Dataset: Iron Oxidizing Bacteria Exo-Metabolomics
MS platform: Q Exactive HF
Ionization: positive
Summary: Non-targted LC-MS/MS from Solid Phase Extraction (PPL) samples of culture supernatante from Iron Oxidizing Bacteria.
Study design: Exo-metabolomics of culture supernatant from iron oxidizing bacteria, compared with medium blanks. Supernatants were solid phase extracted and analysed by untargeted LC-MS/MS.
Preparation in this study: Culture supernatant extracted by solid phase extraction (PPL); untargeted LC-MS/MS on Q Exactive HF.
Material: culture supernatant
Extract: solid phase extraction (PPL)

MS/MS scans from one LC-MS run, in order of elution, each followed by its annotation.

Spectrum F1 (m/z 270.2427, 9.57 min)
strong (>30%): 57.071 [C4H9+] 95.086 [C7H11+] 109.102 [C8H13+] 127.112 [C8H15O+]
medium (5-30%): 55.055 [C4H7+] 67.055 [C5H7+] 69.071 [C5H9+] 81.070 [C6H9+] 83.086 [C6H11+] 93.070 [C7H9+] 97.102 [C7H13+] 111.117 [C8H15+] 121.101 [C9H13+] 123.117 [C9H15+] 133.101 [C10H13+] 217.195 [C16H25+ (2 H2O + NH3 lost)] 225.221 [C15H29O+ (CH3NO lost)] 235.206 [C16H27O+ (H2O + NH3 lost)]
Result: Composition C16H32NO2+; not identified further.

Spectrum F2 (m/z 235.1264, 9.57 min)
strong (>30%): 128.053 [C6H10NS+] 150.037 [C8H8NS+ (C5H11N lost)]
medium (5-30%): 69.070 [C5H9+]
Result: Ion C13H19N2S+, likely [M+H]+ of C13H18N2S; structure open.
Candidates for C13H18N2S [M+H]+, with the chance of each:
CN(C(=S)N1CCCCC1)c1ccccc1 (in silico): 0.17
2-(1-methyl-4-pyridinylidene)-1-piperidin-1-ylethanethione, CN1C=CC(=CC(=S)N2CCCCC2)C=C1: 0.04
other: 0.79

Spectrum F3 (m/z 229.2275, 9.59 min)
strong (>30%): 130.159 [C8H20N+ (C5H9NO lost)]
medium (5-30%): 57.071 [C4H9+] 74.097 [C4H12N+] 156.138 [C9H18NO+ (C4H11N lost)] 229.227 [C13H29N2O+ precursor]
Result: Ion C13H29N2O+, likely [M+H]+ of C13H28N2O; structure open.
Candidates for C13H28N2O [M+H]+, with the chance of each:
1,1,3-tributylurea, CCCCNC(=O)N(CCCC)CCCC: 0.28
other: 0.72

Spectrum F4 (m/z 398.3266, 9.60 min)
strong (>30%): 86.097 [C5H12N+]
medium (5-30%): 112.076 [C6H10NO+] 250.216 [C16H28NO+] 362.305
weak (<5%): 84.081 [C5H10N+]
Result: Composition C23H44NO4+; not identified further.

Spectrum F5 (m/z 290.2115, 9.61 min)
strong (>30%): 134.060 [C8H8NO+]
medium (5-30%): 57.071 [C4H9+] 106.066 [C7H8N+] 178.086 [C10H12NO2+] 234.149 [C14H20NO2+ (C4H8 lost)] 290.213 [C18H28NO2+ precursor]
Result: Composition C18H28NO2+; not identified further.

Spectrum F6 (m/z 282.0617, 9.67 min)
strong (>30%): 167.994 [C7H6NS2+] 236.056 [C12H14NS2+ (CH2O2 lost)] 264.051 [C13H14NOS2+ (H2O lost)]
medium (5-30%): 69.070 [C5H9+] 282.062 [C13H16NO2S2+ precursor]
weak (<5%): 179.994 [C8H6NS2+]
Result: Ion C13H16NO2S2+, likely [M+H]+ of C13H15NO2S2; structure open. Likely class: Benzothiazoles.

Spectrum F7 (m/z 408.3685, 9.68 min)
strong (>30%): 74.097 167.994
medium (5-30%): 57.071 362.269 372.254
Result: No confident match or formula.

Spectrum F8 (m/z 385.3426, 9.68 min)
strong (>30%): 74.097 [C4H12N+] 112.076 [C6H10NO+] 134.060 [C8H8NO+]
medium (5-30%): 57.071 [C4H9+] 69.071 [C5H9+] 81.071 [C6H9+] 92.983 109.102 [C8H13+] 113.079 135.064 147.117 [C11H15+] 201.164 [C15H21+] 229.195 255.211 275.200 317.096 318.099 321.170
Result: Composition C22H45N2O3+; not identified further. Another ion of the same compound would help confirm this.

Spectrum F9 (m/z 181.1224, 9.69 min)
strong (>30%): 181.122 [C11H17O2+ precursor]
medium (5-30%): 83.050 [C5H7O+ (C6H10O lost)] 97.029 [C5H5O2+ (C6H12 lost)] 97.065 [C6H9O+ (C5H8O lost)] 111.044 [C6H7O2+ (C5H10 lost)]
weak (<5%): 55.055 [C4H7+] 67.055 [C5H7+] 69.071 [C5H9+] 79.055 [C6H7+] 81.071 [C6H9+] 83.086 [C6H11+ (C5H6O2 lost)] 93.070 [C7H9+ (C4H8O2 lost)] 95.086 [C7H11+ (C4H6O2 lost)] 107.086 [C8H11+ (C3H6O2 lost)] 110.037 [C6H6O2+•] 111.081 [C7H11O+ (C4H6O lost)] 121.101 [C9H13+ (C2H4O2 lost)] 125.096 [C8H13O+ (C3H4O lost)]
Result: Ion C11H17O2+, likely [M+H]+ of C11H16O2; structure open.

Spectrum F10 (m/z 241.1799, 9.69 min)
strong (>30%): 55.055 [C4H7+] 83.050 [C5H7O+] 101.060 [C5H9O2+] 111.044 [C6H7O2+] 134.060
medium (5-30%): 57.071 [C4H9+] 59.050 [C3H7O+] 69.071 [C5H9+] 71.086 [C5H11+] 83.086 [C6H11+] 95.086 [C7H11+] 106.065 107.086 [C8H11+] 109.102 [C8H13+] 121.101 [C9H13+] 129.055 [C6H9O3+] 147.065 200.201
Result: Composition C14H25O3+; not identified further.

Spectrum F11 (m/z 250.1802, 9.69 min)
strong (>30%): 194.118 [C11H16NO2+ (C4H8 lost)]
medium (5-30%): 57.071 [C4H9+] 107.049 [C7H7O+] 163.112 [C11H15O+ (C4H9NO lost)] 250.180 [C15H24NO2+ precursor]
Result: Composition C15H24NO2+; not identified further.

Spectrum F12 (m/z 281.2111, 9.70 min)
strong (>30%): 55.055 [C4H7+] 57.071 [C4H9+] 67.055 [C5H7+] 69.071 [C5H9+] 71.086 [C5H11+] 79.055 [C6H7+] 81.070 [C6H9+] 83.086 [C6H11+] 85.065 [C5H9O+] 93.070 [C7H9+] 95.086 [C7H11+] 97.102 [C7H13+] 107.086 [C8H11+] 109.101 [C8H13+] 121.101 [C9H13+] 127.112 [C8H15O+] 263.201 [C17H27O2+ (H2O lost)] 281.214 [C17H29O3+ precursor]
Result: Composition C17H29O3+; not identified further.

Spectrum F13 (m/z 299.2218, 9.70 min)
strong (>30%): 57.071 [C4H9+] 67.055 [C5H7+] 71.086 [C5H11+] 81.070 [C6H9+] 83.086 [C6H11+] 85.065 [C5H9O+] 93.070 [C7H9+] 95.086 [C7H11+] 99.081 [C6H11O+] 109.102 [C8H13+] 121.101 [C9H13+] 127.112 133.101 141.127 [C9H17O+] 149.096 [C10H13O+] 263.201 [C17H27O2+ (2 H2O lost)] 281.211 [C17H29O3+ (H2O lost)]
medium (5-30%): 135.117 [C10H15+]
Result: Level 3: related to the [M+H-H2O]+ ion of 8-hydroxy-8-(3-octyloxiran-2-yl)octanoic acid, CCCCCCCCC1OC1C(O)CCCCCCC(=O)O, with +O -CH2 (+1.9793 Da). That gives C17H31O4+. Treat the relationship as a lead only.

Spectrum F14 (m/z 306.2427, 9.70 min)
strong (>30%): 194.118 [C11H16NO2+] 250.180 [C15H24NO2+ (C4H8 lost)]
medium (5-30%): 57.071 [C4H9+] 107.050 [C7H7O+]
weak (<5%): 163.112 [C11H15O+]
Result: Composition C19H32NO2+; not identified further.

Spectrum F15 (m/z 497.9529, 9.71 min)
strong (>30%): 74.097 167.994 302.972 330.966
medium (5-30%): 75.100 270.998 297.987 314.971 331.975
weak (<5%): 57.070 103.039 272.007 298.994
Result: Unassigned.

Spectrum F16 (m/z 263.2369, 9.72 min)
strong (>30%): 67.055 [C5H7+] 81.070 [C6H9+] 93.070 [C7H9+] 95.086 [C7H11+] 109.101 [C8H13+] 263.238 [C18H31O+ precursor]
medium (5-30%): 57.071 [C4H9+] 69.071 [C5H9+] 71.086 [C5H11+] 79.055 [C6H7+] 83.086 [C6H11+] 107.086 [C8H11+] 119.086 [C9H11+] 121.101 [C9H13+] 123.117 [C9H15+] 133.101 [C10H13+] 147.117 [C11H15+] 245.226 [C18H29+ (H2O lost)]
Result: Composition C18H31O+; not identified further.

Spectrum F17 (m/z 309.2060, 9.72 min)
strong (>30%): 67.055 [C5H7+] 69.070 [C5H9+] 71.086 [C5H11+] 79.055 [C6H7+] 81.070 [C6H9+] 83.086 [C6H11+] 93.070 [C7H9+] 95.086 [C7H11+] 99.081 [C6H11O+] 107.086 [C8H11+] 109.101 [C8H13+] 121.101 [C9H13+] 133.101 [C10H13+] 147.117 [C11H15+] 193.122 [C12H17O2+] 245.190 263.200 291.196 [C18H27O3+ (H2O lost)]
Result: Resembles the [M+H]+ spectrum of FA 18:3;O (m/z 295.2268); the precursor differs by +O -H2. Likely C18H28O4, observed as [M+H]+. Suggests CH2 oxidized to a carbonyl. The scaffold is a hypothesis.

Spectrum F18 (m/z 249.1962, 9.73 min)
strong (>30%): 57.071 [C4H9+] 130.159 [C8H20N+]
medium (5-30%): 74.097 [C4H12N+] 95.086 [C7H11+] 100.076 [C5H10NO+] 156.138 [C9H18NO+ (C6H7N lost)] 249.196 [C15H25N2O+ precursor]
weak (<5%): 81.070 [C6H9+] 234.141
Result: Ion C15H25N2O+, likely [M+H]+ of C15H24N2O; structure open.
Candidates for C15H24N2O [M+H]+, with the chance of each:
1,1-dibutyl-3-phenylurea, CCCCN(CCCC)C(=O)Nc1ccccc1: 0.50
CC(C)CN(CC(C)C)C(=O)Nc1ccccc1: 0.20
other: 0.30

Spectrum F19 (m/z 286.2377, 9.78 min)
strong (>30%): 128.107 [C7H14NO+] 156.102 [C8H14NO2+]
medium (5-30%): 57.071 [C4H9+] 58.066 [C3H8N+] 71.086 [C5H11+] 72.045 [C3H6NO+] 116.053 172.115 173.119 174.113 [C8H16NO3+] 243.059 244.062
weak (<5%): 117.056 166.019
Result: Composition C16H32NO3+; not identified further.

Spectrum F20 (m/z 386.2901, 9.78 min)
strong (>30%): 74.097 [C4H12N+] 90.055 [C3H8NO2+]
medium (5-30%): 57.071 [C4H9+] 67.055 [C5H7+] 69.070 [C5H9+] 72.045 [C3H6NO+] 81.070 [C6H9+] 85.102 [C6H13+] 95.086 [C7H11+] 109.101 [C8H13+] 113.096 [C7H13O+] 121.101 [C9H13+] 123.117 [C9H15+] 279.232 [C18H31O2+]
weak (<5%): 93.070 [C7H9+] 107.086 [C8H11+] 133.101 [C10H13+] 137.132 [C10H17+]
Result: Ion C21H40NO5+, likely [M+H]+ of C21H39NO5; structure open.

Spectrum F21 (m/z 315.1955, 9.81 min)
strong (>30%): 187.112 [C13H15O+] 315.196 [C20H27O3+ precursor]
medium (5-30%): 72.045 112.076 171.081 [C12H11O+] 199.112 [C14H15O+] 213.127 [C15H17O+] 227.143 [C16H19O+ (C4H8O2 lost)] 269.190 [C19H25O+ (CH2O2 lost)]
weak (<5%): 145.065 [C10H9O+] 147.080 [C10H11O+]
Result: Putatively 1,4a-dimethyl-9-oxo-7-propan-2-yl-3,4,10,10a-tetrahydro-2H-phenanthrene-1-carboxylic acid (C20H26O3, [M+H]+): c1(C(C)C)ccc2c(c1)C(=O)CC1C(C)(C(=O)O)CCCC21C

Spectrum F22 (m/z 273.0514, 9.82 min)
strong (>30%): 107.073 [C7H9N+•]
medium (5-30%): 90.055 106.065 [C7H8N+] 240.072 [C14H12N2S+•] 273.052 [C14H13N2S2+ precursor]
Result: Ion C14H13N2S2+, likely [M+H]+ of C14H12N2S2; structure open.

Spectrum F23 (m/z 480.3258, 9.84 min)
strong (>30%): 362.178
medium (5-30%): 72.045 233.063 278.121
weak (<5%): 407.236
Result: No confident match or formula.

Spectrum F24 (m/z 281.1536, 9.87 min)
strong (>30%): 131.086 [C10H11+]
medium (5-30%): 57.071 [C4H9+] 67.055 [C5H7+] 69.071 [C5H9+] 81.070 [C6H9+] 91.055 [C7H7+] 93.070 [C7H9+] 95.086 [C7H11+] 107.086 [C8H11+] 109.101 [C8H13+] 116.062 193.101 [C15H13+ (C4H8O2 lost)] 195.117 [C15H15+ (C4H6O2 lost)] 207.117 [C16H15+ (C3H6O2 lost)] 208.125 222.140 [C17H18+•] 237.164 [C18H21+ (CO2 lost)] 281.154 [C19H21O2+ precursor]
Result: Composition C19H21O2+; not identified further.

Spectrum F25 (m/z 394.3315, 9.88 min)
strong (>30%): 74.097 [C4H12N+]
medium (5-30%): 57.071 [C4H9+] 167.994 332.095
weak (<5%): 112.076 [C6H10NO+] 144.081 [C10H10N+] 376.049
Result: Composition C24H44NO3+; not identified further.

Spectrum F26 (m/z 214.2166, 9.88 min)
strong (>30%): 214.216 [C13H28NO+ precursor]
medium (5-30%): 57.071 [C4H9+] 102.092 [C5H12NO+] 130.159 [C8H20N+ (C5H8O lost)] 158.154 [C9H20NO+ (C4H8 lost)]
weak (<5%): 74.097 [C4H12N+] 84.081 [C5H10N+] 85.065 [C5H9O+]
Result: Ion C13H28NO+, likely [M+H]+ of C13H27NO; structure open.
Candidates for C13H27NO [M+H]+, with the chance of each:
N,N-dibutylpentanamide, CCCCC(=O)N(CCCC)CCCC: 0.17
other: 0.83

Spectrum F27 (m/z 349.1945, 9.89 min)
strong (>30%): 134.060 [C8H8NO+]
medium (5-30%): 236.110 [C13H18NOS+] 264.105 [C14H18NO2S+ (C5H11N lost)]
weak (<5%): 106.065 [C7H8N+]
Result: Ion C19H29N2O2S+; neutral C19H28N2O2S, RDBE 7; structure open.

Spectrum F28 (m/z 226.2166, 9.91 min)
strong (>30%): 69.070 [C5H9+] 83.086 [C6H11+] 226.216 [C14H28NO+ precursor]
medium (5-30%): 55.055 [C4H7+] 57.071 [C4H9+] 71.086 [C5H11+] 81.070 [C6H9+] 95.086 [C7H11+] 97.065 [C6H9O+] 97.102 [C7H13+] 100.076 [C5H10NO+] 109.101 [C8H13+] 111.117 [C8H15+] 114.092 [C6H12NO+] 121.101 [C9H13+] 135.117 191.179 [C14H23+ (H2O + NH3 lost)] 209.190 [C14H25O+ (NH3 lost)]
Result: Composition C14H28NO+; not identified further. Likely class: Fatty Acyls.

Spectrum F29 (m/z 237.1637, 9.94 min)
strong (>30%): 131.086 [C10H11+] 207.117 [C16H15+ (C2H6 lost)] 222.140 [C17H18+•] 237.165 [C18H21+ precursor]
medium (5-30%): 81.070 [C6H9+] 91.055 [C7H7+] 93.070 [C7H9+] 107.086 [C8H11+] 119.086 [C9H11+] 145.101 [C11H13+ (C7H8 lost)] 193.101 [C15H13+ (C3H8 lost)] 194.109 195.117 [C15H15+ (C3H6 lost)] 208.125 [C16H16+•] 209.133 [C16H17+ (C2H4 lost)]
weak (<5%): 116.062 143.085 [C11H11+ (C7H10 lost)] 180.093
Result: Composition C18H21+; not identified further.
